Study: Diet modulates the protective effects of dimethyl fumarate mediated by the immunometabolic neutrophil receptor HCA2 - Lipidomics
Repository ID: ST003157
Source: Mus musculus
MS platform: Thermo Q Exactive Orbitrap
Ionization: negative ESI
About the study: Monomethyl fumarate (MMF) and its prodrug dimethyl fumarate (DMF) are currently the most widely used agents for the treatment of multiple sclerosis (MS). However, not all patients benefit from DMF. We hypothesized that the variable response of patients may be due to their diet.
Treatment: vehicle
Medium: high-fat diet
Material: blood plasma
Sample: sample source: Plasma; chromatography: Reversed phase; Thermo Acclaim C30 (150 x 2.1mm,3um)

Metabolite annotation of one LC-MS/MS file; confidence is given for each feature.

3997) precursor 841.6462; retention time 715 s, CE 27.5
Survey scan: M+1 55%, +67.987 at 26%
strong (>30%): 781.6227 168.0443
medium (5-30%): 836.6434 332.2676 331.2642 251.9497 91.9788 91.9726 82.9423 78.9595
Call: The ion is C47H90N2O8P-. Class: Sphingolipids. Estimated probability 0.90.

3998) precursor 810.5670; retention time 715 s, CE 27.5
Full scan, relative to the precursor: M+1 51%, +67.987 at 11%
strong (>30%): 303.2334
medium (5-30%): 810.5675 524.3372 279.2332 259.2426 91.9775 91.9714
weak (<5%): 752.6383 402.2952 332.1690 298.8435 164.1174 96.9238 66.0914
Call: No confident match or formula.

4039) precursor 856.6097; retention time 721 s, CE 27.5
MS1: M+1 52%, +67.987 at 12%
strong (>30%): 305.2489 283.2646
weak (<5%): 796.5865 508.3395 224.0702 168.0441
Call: PC 18:0_20:3, C46H86NO8P, [M+HCOO]-; phosphatidylcholine by its class-specific fragments.

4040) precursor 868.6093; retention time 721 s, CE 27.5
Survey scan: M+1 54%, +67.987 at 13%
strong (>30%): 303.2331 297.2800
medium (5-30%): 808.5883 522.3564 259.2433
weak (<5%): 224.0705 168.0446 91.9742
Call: phosphatidylcholine; PC 19:0_20:4; C47H86NO8P; [M+HCOO]-.

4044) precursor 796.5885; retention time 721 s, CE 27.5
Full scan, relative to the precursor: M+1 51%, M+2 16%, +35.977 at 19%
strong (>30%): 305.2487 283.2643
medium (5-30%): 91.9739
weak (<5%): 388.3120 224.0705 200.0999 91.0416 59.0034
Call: Ion C45H83NO8P-, likely [M-H]- of C45H84NO8P; structure open. Class: Glycerophospholipids. Estimated probability 0.99.
Structure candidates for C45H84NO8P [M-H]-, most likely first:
- CCCCCCCCC=CCC=CCC=CCCCC(=O)OC(COC(=O)CCCCCCCCCCCCCCCCC)COP(=O)(O)OCCN(C)C 0.22
- CCCCCCCCC=CCC=CCC=CCCCC(=O)OCC(COP(=O)(O)OCCN(C)C)OC(=O)CCCCCCCCCCCCCCCCC 0.06
- something else 0.72

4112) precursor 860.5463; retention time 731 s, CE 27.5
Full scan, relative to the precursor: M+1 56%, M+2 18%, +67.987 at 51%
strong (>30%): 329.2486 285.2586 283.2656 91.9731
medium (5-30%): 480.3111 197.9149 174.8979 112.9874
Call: Unknown.

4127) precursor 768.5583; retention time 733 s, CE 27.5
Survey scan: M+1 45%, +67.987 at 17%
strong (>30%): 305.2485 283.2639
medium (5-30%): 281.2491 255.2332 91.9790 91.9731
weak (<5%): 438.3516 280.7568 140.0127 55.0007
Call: Head-group and chain ions give phosphatidylethanolamine: PE 18:0_20:3, C43H80NO8P, [M-H]-.

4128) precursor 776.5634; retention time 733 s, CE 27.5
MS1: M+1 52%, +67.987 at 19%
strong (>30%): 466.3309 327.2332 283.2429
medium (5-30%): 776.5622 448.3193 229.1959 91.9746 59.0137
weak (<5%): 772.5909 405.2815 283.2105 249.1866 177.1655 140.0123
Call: The ion is C45H79NO7P-. Class: Glycerophospholipids. Estimated probability 1.00.

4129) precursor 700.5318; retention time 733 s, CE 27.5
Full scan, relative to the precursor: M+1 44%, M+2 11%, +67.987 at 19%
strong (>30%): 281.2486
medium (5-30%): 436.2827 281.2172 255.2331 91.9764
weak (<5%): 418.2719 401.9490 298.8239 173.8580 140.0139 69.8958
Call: Ion C39H75NO7P-, likely [M-H]- of C39H76NO7P; structure open. Class: Glycerophospholipids. Estimated probability 0.97.

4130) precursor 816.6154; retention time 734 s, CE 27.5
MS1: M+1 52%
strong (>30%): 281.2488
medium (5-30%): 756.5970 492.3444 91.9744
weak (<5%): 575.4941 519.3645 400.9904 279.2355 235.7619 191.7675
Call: Ion C45H87NO9P-, likely [M+HCOO]- of C44H86NO7P; structure open. Class: Glycerophospholipids. Estimated probability 0.95.

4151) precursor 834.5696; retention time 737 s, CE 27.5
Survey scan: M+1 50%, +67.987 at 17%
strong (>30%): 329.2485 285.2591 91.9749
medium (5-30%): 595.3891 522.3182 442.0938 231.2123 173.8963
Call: Unassigned.

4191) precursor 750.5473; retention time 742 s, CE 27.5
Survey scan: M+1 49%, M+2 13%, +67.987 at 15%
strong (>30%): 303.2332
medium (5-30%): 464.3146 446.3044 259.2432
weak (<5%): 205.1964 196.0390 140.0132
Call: Ion C43H77NO7P-, likely [M-H]- of C43H78NO7P; structure open. Class: Glycerophospholipids. Estimated probability 1.00.

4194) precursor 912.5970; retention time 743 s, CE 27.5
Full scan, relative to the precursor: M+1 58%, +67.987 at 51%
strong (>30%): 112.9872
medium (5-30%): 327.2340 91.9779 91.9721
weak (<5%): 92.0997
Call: The ion is C47H88NNaO12P-. Another ion of the same compound would help confirm this. Estimated probability 0.98.

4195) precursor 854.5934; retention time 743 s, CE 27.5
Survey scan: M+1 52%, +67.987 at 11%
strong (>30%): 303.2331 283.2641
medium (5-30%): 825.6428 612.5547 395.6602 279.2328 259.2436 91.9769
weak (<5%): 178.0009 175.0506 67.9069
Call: [M+HCOO]- of PC 38:4, C46H84NO8P. Estimated probability 0.94.

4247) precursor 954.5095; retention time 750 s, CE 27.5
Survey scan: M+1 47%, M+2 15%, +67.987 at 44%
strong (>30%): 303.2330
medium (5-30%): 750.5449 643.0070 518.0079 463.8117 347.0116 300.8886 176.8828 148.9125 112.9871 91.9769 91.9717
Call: Unassigned.

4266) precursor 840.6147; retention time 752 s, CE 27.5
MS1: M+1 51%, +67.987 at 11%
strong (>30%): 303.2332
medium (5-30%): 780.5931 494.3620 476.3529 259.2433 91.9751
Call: Ion C47H87NO9P-, likely [M+HCOO]- of C46H86NO7P; structure open. Class: Glycerophospholipids. Estimated probability 0.98.

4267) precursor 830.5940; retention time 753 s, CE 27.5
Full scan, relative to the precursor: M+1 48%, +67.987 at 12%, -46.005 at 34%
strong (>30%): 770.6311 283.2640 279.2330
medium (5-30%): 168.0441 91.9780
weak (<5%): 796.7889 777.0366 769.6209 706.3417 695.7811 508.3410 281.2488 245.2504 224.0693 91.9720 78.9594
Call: The ion is C45H85NO10P-. Class: Glycerophospholipids. Estimated probability 0.98.

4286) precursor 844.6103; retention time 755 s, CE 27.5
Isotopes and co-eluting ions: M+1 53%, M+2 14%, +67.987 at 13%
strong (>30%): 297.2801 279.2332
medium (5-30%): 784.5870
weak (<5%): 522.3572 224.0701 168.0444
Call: Level 3: PC 18:2_19:0 | C45H86NO8P | [M+HCOO]-.

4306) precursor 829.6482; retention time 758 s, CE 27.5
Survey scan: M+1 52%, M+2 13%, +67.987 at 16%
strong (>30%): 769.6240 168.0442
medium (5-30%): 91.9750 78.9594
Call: Level 3: SM 40:2;O2 | C45H89N2O6P | [M+HCOO]-.

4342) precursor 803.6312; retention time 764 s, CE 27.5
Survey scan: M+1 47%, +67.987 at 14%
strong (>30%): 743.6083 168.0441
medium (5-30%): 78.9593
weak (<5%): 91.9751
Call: SM 38:1;O2, C43H87N2O6P, [M+HCOO]-; sphingomyelin by its class-specific fragments.

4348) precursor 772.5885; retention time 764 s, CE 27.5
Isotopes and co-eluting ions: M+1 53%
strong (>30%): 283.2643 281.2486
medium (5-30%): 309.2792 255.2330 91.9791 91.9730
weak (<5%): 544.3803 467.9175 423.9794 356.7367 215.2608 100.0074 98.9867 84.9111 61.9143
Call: Ion C43H83NO8P-, likely [M-H]- of C43H84NO8P; structure open. Class: Glycerophospholipids. Estimated probability 0.96.
Structure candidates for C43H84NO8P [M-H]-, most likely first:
- PE-NMe2(18:1(11Z)/18:0), CCCCCCC=CCCCCCCCCCC(=O)OCC(COP(=O)(O)OCCN(C)C)OC(=O)CCCCCCCCCCCCCCCCC 0.07
- CCCCCCCCC=CCCCCCCCC(=O)OC(COC(=O)CCCCCCCCCCCCCCCCC)COP(=O)([O-])OC[N+](C)(C)C 0.04
- something else 0.89

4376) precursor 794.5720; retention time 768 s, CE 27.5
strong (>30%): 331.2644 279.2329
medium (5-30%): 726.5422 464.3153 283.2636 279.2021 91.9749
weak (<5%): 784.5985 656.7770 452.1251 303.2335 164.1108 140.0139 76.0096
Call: Ion C45H81NO8P-, likely [M-H]- of C45H82NO8P; structure open. Class: Glycerophospholipids. Estimated probability 0.97.

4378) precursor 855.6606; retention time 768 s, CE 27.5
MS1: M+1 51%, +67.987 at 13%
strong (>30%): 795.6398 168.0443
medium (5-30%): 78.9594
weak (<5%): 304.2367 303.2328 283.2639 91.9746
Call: sphingomyelin; SM 42:3;O2; C47H91N2O6P; [M+HCOO]-.

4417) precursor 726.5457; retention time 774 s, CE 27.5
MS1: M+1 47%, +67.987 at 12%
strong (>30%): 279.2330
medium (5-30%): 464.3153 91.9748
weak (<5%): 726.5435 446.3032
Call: Ion C41H77NO7P-, likely [M-H]- of C41H78NO7P; structure open. Class: Glycerophospholipids. Estimated probability 1.00.

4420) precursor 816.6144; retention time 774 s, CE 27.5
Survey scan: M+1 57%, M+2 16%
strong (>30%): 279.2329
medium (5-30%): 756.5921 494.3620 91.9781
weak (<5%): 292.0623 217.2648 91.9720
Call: Ion C45H87NO9P-, likely [M+HCOO]- of C44H86NO7P; structure open. Class: Glycerophospholipids. Estimated probability 0.97.

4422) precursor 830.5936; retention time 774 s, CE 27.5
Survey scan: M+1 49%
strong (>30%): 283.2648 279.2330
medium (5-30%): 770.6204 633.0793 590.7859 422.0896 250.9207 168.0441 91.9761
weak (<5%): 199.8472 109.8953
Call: The ion is C45H85NO10P-. Class: Glycerophospholipids. Estimated probability 0.98.

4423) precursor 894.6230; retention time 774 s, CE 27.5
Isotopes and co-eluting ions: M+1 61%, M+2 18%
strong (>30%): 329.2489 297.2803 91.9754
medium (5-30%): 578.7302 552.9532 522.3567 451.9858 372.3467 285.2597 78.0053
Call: The ion is C50H89NO10P-. Class: Glycerophospholipids. Estimated probability 0.98.

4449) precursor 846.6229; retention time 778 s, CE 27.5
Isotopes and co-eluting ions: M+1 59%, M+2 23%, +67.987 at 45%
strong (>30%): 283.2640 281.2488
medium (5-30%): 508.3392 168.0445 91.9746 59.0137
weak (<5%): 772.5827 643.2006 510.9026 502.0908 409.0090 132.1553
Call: phosphatidylcholine; PC 18:0_18:1; C44H86NO8P; [M+CH3COO]-.

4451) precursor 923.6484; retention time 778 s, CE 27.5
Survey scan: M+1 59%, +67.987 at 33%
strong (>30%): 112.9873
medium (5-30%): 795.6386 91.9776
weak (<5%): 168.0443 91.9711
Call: The ion is C49H93N2NaO10P-. Another ion of the same compound would help confirm this. Estimated probability 0.97.
